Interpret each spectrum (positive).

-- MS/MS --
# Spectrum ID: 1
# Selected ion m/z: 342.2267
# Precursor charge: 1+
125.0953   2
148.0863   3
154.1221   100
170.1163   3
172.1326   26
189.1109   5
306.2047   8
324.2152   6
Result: Likely formula C18H31NO5 ([M+H]+, ion C18H32NO5+). Estimated probability 0.96. Observed at 379 s.
Fragment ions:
m/z 154.1221 C9H16NO+
m/z 172.1326 C9H18NO2+
m/z 189.1109 C9H17O4+
m/z 306.2047 C18H28NO3+
m/z 324.2152 C18H30NO4+
Structure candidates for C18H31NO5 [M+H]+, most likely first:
O=C(O)CCCCCCCC(=O)NCC1(CC(=O)O)CCCCC1 (in silico) 0.12
something else 0.88

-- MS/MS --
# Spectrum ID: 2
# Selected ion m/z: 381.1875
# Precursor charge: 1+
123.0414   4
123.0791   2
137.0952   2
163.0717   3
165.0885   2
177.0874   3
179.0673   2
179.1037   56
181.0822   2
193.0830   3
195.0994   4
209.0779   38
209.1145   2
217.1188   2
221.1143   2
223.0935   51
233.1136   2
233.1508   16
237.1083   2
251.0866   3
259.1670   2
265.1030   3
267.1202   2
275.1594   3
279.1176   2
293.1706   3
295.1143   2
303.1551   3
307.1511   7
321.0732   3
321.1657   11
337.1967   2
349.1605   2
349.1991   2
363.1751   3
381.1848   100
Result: Likely formula C18H30O7 ([M+Na]+, ion C18H30NaO7+). Estimated probability 0.97. Observed at 380 s.
Fragment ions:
m/z 123.0414 C5H8NaO2+
m/z 163.0717 C8H12NaO2+
m/z 177.0874 C9H14NaO2+
m/z 179.1037 C9H16NaO2+
m/z 193.0830 C9H14NaO3+
m/z 195.0994 C9H16NaO3+
m/z 209.0779 C9H14NaO4+
m/z 209.1145 C10H18NaO3+
m/z 223.0935 C10H16NaO4+
m/z 233.1508 C13H22NaO2+
m/z 265.1030 C12H18NaO5+
m/z 293.1706 C15H26NaO4+
m/z 303.1551 C16H24NaO4+
m/z 307.1511 C15H24NaO5+
m/z 321.1657 C16H26NaO5+
m/z 363.1751 C18H28NaO6+
m/z 381.1848 C18H30NaO7+ precursor

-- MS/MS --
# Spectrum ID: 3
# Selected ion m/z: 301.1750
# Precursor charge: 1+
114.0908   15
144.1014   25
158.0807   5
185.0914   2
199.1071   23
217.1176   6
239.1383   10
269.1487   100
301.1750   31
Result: Ion formula C14H25N2O5+; adduct and structure open. Estimated probability 0.99. Observed at 381 s.
Fragment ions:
m/z 114.0908 C6H12NO+
m/z 144.1014 C7H14NO2+
m/z 158.0807 C7H12NO3+
m/z 199.1071 C9H15N2O3+
m/z 217.1176 C9H17N2O4+
m/z 239.1383 C12H19N2O3+
m/z 269.1487 C13H21N2O4+
m/z 301.1750 C14H25N2O5+ precursor

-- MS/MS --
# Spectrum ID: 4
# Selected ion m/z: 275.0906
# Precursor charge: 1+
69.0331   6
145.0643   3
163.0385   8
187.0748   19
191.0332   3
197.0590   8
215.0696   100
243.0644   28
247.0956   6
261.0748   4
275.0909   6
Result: Ion formula C15H15O5+; adduct and structure open. Estimated probability 1.00. Observed at 393 s.
Fragment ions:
m/z 69.0331 C4H5O+
m/z 163.0385 C9H7O3+
m/z 187.0748 C12H11O2+
m/z 197.0590 C13H9O2+
m/z 215.0696 C13H11O3+
m/z 243.0644 C14H11O4+
m/z 247.0956 C14H15O4+
m/z 275.0909 C15H15O5+ precursor

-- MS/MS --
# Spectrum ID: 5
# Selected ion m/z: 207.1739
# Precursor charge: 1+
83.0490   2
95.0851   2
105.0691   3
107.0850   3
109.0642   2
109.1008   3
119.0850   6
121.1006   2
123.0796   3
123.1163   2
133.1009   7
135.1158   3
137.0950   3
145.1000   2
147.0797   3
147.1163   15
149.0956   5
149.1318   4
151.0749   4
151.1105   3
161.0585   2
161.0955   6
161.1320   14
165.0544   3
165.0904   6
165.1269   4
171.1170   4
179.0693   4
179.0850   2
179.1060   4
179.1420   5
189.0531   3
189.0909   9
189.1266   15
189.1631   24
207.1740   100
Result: Ion formula C14H23O+; adduct and structure open. Estimated probability 1.00. Observed at 402 s.
Fragment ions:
m/z 83.0490 C5H7O+
m/z 95.0851 C7H11+
m/z 105.0691 C8H9+
m/z 107.0850 C8H11+
m/z 109.0642 C7H9O+
m/z 109.1008 C8H13+
m/z 119.0850 C9H11+
m/z 121.1006 C9H13+
m/z 123.0796 C8H11O+
m/z 123.1163 C9H15+
m/z 133.1009 C10H13+
m/z 135.1158 C10H15+
m/z 137.0950 C9H13O+
m/z 145.1000 C11H13+
m/z 147.1163 C11H15+
m/z 149.0956 C10H13O+
m/z 149.1318 C11H17+
m/z 151.1105 C10H15O+
m/z 161.1320 C12H17+
m/z 165.1269 C11H17O+
m/z 179.1420 C12H19O+
m/z 189.1631 C14H21+
m/z 207.1740 C14H23O+ precursor

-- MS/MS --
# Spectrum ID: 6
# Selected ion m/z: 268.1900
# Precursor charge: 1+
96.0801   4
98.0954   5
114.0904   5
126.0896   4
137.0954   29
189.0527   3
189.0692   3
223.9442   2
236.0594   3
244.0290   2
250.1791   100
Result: Likely formula C15H25NO3 ([M+H]+, ion C15H26NO3+). Estimated probability 0.94. Observed at 415 s.
Fragment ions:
m/z 96.0801 C6H10N+
m/z 98.0954 C6H12N+
m/z 114.0904 C6H12NO+
m/z 137.0954 C9H13O+
m/z 250.1791 C15H24NO2+
Structure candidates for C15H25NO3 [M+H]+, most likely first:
2-[1-[(2-oxoazepan-1-yl)methyl]cyclohexyl]acetic acid, O=C(O)CC1(CN2CCCCCC2=O)CCCCC1 0.45
something else 0.55

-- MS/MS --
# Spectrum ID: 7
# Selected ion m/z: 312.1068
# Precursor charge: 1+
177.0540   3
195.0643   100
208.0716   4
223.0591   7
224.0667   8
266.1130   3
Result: Ion formula C14H18NO7+; adduct and structure open. Estimated probability 0.99. Observed at 436 s.
Fragment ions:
m/z 195.0643 C10H11O4+
m/z 223.0591 C11H11O5+

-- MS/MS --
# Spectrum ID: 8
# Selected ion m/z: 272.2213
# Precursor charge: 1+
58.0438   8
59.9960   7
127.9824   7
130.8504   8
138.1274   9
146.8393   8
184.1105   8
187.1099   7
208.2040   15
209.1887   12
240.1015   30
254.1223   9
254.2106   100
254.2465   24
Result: Ion formula C15H30NO3+; adduct and structure open. Estimated probability 0.95. Observed at 460 s.
Fragment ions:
m/z 138.1274 C9H16N+
m/z 209.1887 C14H25O+
m/z 254.2106 C15H28NO2+

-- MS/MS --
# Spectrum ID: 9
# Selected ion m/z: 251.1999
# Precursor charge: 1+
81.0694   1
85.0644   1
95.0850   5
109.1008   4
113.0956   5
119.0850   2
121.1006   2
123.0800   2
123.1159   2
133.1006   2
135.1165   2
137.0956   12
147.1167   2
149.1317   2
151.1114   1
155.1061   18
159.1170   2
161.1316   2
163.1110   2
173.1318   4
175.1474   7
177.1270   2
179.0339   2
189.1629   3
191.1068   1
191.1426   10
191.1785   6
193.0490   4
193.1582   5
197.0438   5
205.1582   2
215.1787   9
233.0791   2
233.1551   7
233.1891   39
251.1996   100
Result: Likely formula C16H26O2 ([M+H]+, ion C16H27O2+). Estimated probability 0.76. Observed at 471 s.
Fragment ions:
m/z 95.0850 C7H11+
m/z 109.1008 C8H13+
m/z 113.0956 C7H13O+
m/z 119.0850 C9H11+
m/z 121.1006 C9H13+
m/z 123.0800 C8H11O+
m/z 123.1159 C9H15+
m/z 133.1006 C10H13+
m/z 135.1165 C10H15+
m/z 137.0956 C9H13O+
m/z 149.1317 C11H17+
m/z 155.1061 C9H15O2+
m/z 161.1316 C12H17+
m/z 163.1110 C11H15O+
m/z 173.1318 C13H17+
m/z 175.1474 C13H19+
m/z 177.1270 C12H17O+
m/z 189.1629 C14H21+
m/z 191.1426 C13H19O+
m/z 191.1785 C14H23+
m/z 193.1582 C13H21O+
m/z 205.1582 C14H21O+
m/z 215.1787 C16H23+
m/z 233.1891 C16H25O+
m/z 251.1996 C16H27O2+ precursor

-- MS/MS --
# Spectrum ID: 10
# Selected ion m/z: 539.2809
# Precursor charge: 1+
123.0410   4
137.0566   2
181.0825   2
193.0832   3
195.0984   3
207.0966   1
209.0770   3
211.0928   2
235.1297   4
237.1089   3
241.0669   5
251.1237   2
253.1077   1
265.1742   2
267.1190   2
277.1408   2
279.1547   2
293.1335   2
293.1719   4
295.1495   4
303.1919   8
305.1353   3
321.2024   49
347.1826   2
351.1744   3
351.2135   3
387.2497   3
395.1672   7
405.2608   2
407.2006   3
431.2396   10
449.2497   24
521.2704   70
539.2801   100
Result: Likely formula C26H44O10 ([M+Na]+, ion C26H44NaO10+). Estimated probability 0.96. Observed at 482 s.
Fragment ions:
m/z 123.0410 C5H8NaO2+
m/z 195.0984 C9H16NaO3+
m/z 209.0770 C9H14NaO4+
m/z 235.1297 C12H20NaO3+
m/z 241.0669 C9H14NaO6+
m/z 293.1719 C15H26NaO4+
m/z 295.1495 C14H24NaO5+
m/z 303.1919 C17H28NaO3+
m/z 321.2024 C17H30NaO4+
m/z 351.2135 C18H32NaO5+
m/z 395.1672 C18H28NaO8+
m/z 449.2497 C23H38NaO7+
m/z 521.2704 C26H42NaO9+
m/z 539.2801 C26H44NaO10+ precursor

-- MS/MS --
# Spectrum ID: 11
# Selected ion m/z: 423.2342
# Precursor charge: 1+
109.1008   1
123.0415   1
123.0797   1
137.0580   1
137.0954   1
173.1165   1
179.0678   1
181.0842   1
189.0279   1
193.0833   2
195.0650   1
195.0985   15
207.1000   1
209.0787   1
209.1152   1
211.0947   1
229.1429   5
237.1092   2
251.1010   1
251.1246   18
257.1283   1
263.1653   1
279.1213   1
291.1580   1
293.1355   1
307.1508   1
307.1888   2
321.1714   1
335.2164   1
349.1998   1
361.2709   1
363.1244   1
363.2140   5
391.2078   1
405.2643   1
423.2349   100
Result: Likely formula C21H36O7 ([M+Na]+, ion C21H36NaO7+). Estimated probability 0.93. Observed at 494 s.
Fragment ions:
m/z 109.1008 C8H13+
m/z 123.0415 C5H8NaO2+
m/z 137.0954 C9H13O+
m/z 173.1165 C9H17O3+
m/z 179.0678 C8H12NaO3+
m/z 193.0833 C9H14NaO3+
m/z 195.0650 C10H11O4+
m/z 195.0985 C9H16NaO3+
m/z 207.1000 C12H15O3+
m/z 211.0947 C11H15O4+
m/z 229.1429 C12H21O4+
m/z 237.1092 C11H18NaO4+
m/z 251.1246 C12H20NaO4+
m/z 293.1355 C14H22NaO5+
m/z 307.1508 C15H24NaO5+
m/z 307.1888 C18H27O4+
m/z 349.1998 C20H29O5+
m/z 363.2140 C19H32NaO5+
m/z 391.2078 C20H32NaO6+
m/z 423.2349 C21H36NaO7+ precursor

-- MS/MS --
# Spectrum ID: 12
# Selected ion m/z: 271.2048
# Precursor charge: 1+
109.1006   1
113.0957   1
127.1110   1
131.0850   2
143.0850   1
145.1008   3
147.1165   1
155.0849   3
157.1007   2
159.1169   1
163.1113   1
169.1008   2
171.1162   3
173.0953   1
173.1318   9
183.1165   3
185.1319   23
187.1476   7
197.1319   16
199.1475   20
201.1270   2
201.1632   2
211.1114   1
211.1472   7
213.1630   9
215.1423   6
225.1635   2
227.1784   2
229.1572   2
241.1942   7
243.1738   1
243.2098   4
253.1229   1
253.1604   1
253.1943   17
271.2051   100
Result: Ion formula C19H27O+; adduct and structure open. Estimated probability 1.00. Observed at 495 s.
Fragment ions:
m/z 109.1006 C8H13+
m/z 131.0850 C10H11+
m/z 143.0850 C11H11+
m/z 145.1008 C11H13+
m/z 147.1165 C11H15+
m/z 155.0849 C12H11+
m/z 157.1007 C12H13+
m/z 159.1169 C12H15+
m/z 169.1008 C13H13+
m/z 171.1162 C13H15+
m/z 173.1318 C13H17+
m/z 183.1165 C14H15+
m/z 185.1319 C14H17+
m/z 187.1476 C14H19+
m/z 197.1319 C15H17+
m/z 199.1475 C15H19+
m/z 201.1270 C14H17O+
m/z 201.1632 C15H21+
m/z 211.1472 C16H19+
m/z 213.1630 C16H21+
m/z 215.1423 C15H19O+
m/z 225.1635 C17H21+
m/z 227.1784 C17H23+
m/z 229.1572 C16H21O+
m/z 241.1942 C18H25+
m/z 243.2098 C18H27+
m/z 253.1943 C19H25+
m/z 271.2051 C19H27O+ precursor

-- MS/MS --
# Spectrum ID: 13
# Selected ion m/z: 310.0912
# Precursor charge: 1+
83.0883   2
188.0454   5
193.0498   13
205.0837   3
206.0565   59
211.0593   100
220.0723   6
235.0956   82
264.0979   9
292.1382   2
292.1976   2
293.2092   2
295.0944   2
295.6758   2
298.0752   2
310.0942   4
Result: Best formula C14H15NO7 as [M+H]+; not identified further. Observed at 503 s.
Fragment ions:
m/z 193.0498 C10H9O4+
m/z 206.0565 C11H10O4+•
m/z 211.0593 C10H11O5+
m/z 235.0956 C13H15O4+
m/z 310.0942 C14H16NO7+ precursor

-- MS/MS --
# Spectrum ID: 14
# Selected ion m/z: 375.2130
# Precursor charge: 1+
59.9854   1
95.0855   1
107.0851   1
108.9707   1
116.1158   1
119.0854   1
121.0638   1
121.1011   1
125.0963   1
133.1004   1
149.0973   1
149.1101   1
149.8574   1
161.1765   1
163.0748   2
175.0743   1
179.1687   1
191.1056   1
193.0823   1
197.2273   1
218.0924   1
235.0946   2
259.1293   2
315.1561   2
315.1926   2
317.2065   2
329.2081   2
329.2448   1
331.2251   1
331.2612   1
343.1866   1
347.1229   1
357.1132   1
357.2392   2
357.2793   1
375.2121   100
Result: Ion formula C20H32NaO5+; adduct and structure open. Estimated probability 0.92. Observed at 508 s.
Fragment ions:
m/z 95.0855 C7H11+
m/z 107.0851 C8H11+
m/z 119.0854 C9H11+
m/z 121.0638 C8H9O+
m/z 121.1011 C9H13+
m/z 125.0963 C8H13O+
m/z 133.1004 C10H13+
m/z 163.0748 C10H11O2+
m/z 175.0743 C11H11O2+
m/z 191.1056 C12H15O2+
m/z 193.0823 C9H14NaO3+
m/z 259.1293 C14H20NaO3+
m/z 315.1561 C17H24NaO4+
m/z 315.1926 C18H28NaO3+
m/z 317.2065 C18H30NaO3+
m/z 329.2081 C19H30NaO3+
m/z 343.1866 C19H28NaO4+
m/z 375.2121 C20H32NaO5+ precursor

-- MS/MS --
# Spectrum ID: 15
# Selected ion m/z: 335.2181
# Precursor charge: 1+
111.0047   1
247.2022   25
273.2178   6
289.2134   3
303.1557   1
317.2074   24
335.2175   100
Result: Likely formula C18H32O4 ([M+Na]+, ion C18H32NaO4+). Estimated probability 0.99. Observed at 513 s.
Fragment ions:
m/z 111.0047 C3H4NaO3+
m/z 247.2022 C15H28NaO+
m/z 273.2178 C17H30NaO+
m/z 289.2134 C17H30NaO2+
m/z 317.2074 C18H30NaO3+
m/z 335.2175 C18H32NaO4+ precursor

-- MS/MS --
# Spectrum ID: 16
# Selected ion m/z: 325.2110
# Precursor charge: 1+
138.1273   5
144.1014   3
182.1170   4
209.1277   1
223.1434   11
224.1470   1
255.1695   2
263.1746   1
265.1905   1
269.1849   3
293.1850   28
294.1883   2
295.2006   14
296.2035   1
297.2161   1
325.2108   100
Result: Ion formula C17H29N2O4+; adduct and structure open. Estimated probability 0.99. Observed at 526 s.
Fragment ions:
m/z 138.1273 C9H16N+
m/z 144.1014 C7H14NO2+
m/z 182.1170 C10H16NO2+
m/z 209.1277 C11H17N2O2+
m/z 223.1434 C12H19N2O2+
m/z 255.1695 C13H23N2O3+
m/z 263.1746 C15H23N2O2+
m/z 269.1849 C14H25N2O3+
m/z 293.1850 C16H25N2O3+
m/z 295.2006 C16H27N2O3+
m/z 325.2108 C17H29N2O4+ precursor

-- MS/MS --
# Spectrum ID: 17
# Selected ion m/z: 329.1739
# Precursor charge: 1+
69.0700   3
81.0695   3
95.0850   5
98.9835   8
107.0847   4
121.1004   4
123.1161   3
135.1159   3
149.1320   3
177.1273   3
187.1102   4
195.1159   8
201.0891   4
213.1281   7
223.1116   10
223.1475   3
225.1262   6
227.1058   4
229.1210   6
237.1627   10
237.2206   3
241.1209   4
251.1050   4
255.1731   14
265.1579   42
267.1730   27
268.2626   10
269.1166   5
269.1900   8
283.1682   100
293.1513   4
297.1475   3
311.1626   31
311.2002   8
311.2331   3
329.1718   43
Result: Ion formula C20H25O4+; adduct and structure open. Estimated probability 1.00. Observed at 530 s.
Fragment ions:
m/z 95.0850 C7H11+
m/z 121.1004 C9H13+
m/z 187.1102 C13H15O+
m/z 195.1159 C15H15+
m/z 223.1116 C16H15O+
m/z 225.1262 C16H17O+
m/z 227.1058 C15H15O2+
m/z 229.1210 C15H17O2+
m/z 237.1627 C18H21+
m/z 241.1209 C16H17O2+
m/z 255.1731 C18H23O+
m/z 265.1579 C19H21O+
m/z 267.1730 C19H23O+
m/z 269.1166 C17H17O3+
m/z 283.1682 C19H23O2+
m/z 311.1626 C20H23O3+
m/z 329.1718 C20H25O4+ precursor

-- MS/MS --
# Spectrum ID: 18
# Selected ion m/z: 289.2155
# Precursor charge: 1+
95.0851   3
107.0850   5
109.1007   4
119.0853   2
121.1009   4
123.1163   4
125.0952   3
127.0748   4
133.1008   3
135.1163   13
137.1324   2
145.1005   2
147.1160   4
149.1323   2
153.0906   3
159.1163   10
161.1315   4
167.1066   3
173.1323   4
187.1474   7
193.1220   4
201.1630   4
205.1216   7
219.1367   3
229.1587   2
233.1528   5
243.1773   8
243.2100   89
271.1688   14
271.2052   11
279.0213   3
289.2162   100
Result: Ion formula C19H29O2+; adduct and structure open. Estimated probability 1.00. Observed at 546 s.
Fragment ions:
m/z 107.0850 C8H11+
m/z 109.1007 C8H13+
m/z 121.1009 C9H13+
m/z 123.1163 C9H15+
m/z 135.1163 C10H15+
m/z 147.1160 C11H15+
m/z 159.1163 C12H15+
m/z 173.1323 C13H17+
m/z 187.1474 C14H19+
m/z 193.1220 C12H17O2+
m/z 205.1216 C13H17O2+
m/z 233.1528 C15H21O2+
m/z 243.2100 C18H27+
m/z 271.2052 C19H27O+
m/z 289.2162 C19H29O2+ precursor

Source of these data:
Source given for the study: environmental samples
Instrument: LTQ Orbitrap Elite
Setting: coastal air
Latitude and longitude as deposited: 32.87 N, 117.25 W
Method: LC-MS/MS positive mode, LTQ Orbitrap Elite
Material: aerosol
Data set: IB2020 Ocean-Air transport Non-targted MS/MS pos mode (partial)
